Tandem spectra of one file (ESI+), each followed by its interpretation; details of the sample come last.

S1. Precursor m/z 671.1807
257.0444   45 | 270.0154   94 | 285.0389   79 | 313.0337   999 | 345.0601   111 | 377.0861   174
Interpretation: Best ion formula, uncertain: C29H35O18+. (p = 0.79). CE 27.5.
Annotated peaks: 377.0861 = C18H17O9+ | 345.0601 = C17H13O8+ | 313.0337 = C16H9O7+ | 285.0389 = C15H9O6+ | 257.0444 = C14H9O5+

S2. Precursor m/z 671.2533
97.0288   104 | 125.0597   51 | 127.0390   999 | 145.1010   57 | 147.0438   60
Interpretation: Ion formula C31H43O16+; adduct and structure open. (p = 0.94). CE 27.5.
Annotated peaks: 147.0438 = C9H7O2+ | 145.1010 = C11H13+ | 127.0390 = C6H7O3+ | 125.0597 = C7H9O2+ | 97.0288 = C5H5O2+

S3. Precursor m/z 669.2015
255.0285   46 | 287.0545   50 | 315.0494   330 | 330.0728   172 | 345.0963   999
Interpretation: Ion formula C30H37O17+; adduct and structure open. Likely class: Isoflavonoids. (p = 0.98). CE 27.5.
Annotated peaks: 345.0963 = C18H17O7+ | 330.0728 = C17H14O7+• | 315.0494 = C16H11O7+ | 287.0545 = C15H11O6+

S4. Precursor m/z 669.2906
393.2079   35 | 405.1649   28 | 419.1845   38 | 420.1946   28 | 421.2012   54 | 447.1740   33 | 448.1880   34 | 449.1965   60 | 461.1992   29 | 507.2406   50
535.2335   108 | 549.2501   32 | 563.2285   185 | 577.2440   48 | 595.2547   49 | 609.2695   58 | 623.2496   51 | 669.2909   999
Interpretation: C37H41N4O8+; most likely C37H40N4O8 as [M+H]+. No structure assigned. Likely class: Tetrapyrroles and derivatives. (p = 0.96). CE 27.5.
Annotated peaks: 669.2909 = precursor | 623.2496 = C35H35N4O7+ (loss of C2H6O) | 609.2695 = C35H37N4O6+ (loss of C2H4O2) | 595.2547 = C34H35N4O6+ (loss of C3H6O2) | 577.2440 = C34H33N4O5+ (loss of C3H8O3) | 563.2285 = C33H31N4O5+ (loss of C4H10O3) | 461.1992 = C31H27NO3+• | 447.1740 = C34H23O+ | 420.1946 = C29H26NO2+ | 419.1845 = C26H27O5+ | 405.1649 = C20H25N2O7+ | 393.2079 = C26H25N4+

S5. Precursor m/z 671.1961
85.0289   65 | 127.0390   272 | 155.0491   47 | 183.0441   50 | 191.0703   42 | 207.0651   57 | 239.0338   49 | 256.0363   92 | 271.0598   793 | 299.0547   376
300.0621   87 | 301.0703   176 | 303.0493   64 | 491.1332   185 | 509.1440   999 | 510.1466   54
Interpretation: C33H35O15+; most likely C33H34O15 as [M+H]+. No structure assigned. (p = 0.97). CE 27.5.
Annotated peaks: 509.1440 = C27H25O10+ (loss of C6H10O5) | 491.1332 = C27H23O9+ (loss of C6H12O6) | 303.0493 = C15H11O7+ | 301.0703 = C16H13O6+ | 299.0547 = C16H11O6+ | 271.0598 = C15H11O5+ | 207.0651 = C11H11O4+ | 191.0703 = C11H11O3+ | 183.0441 = C12H7O2+ | 155.0491 = C11H7O+ | 127.0390 = C6H7O3+ | 85.0289 = C4H5O2+
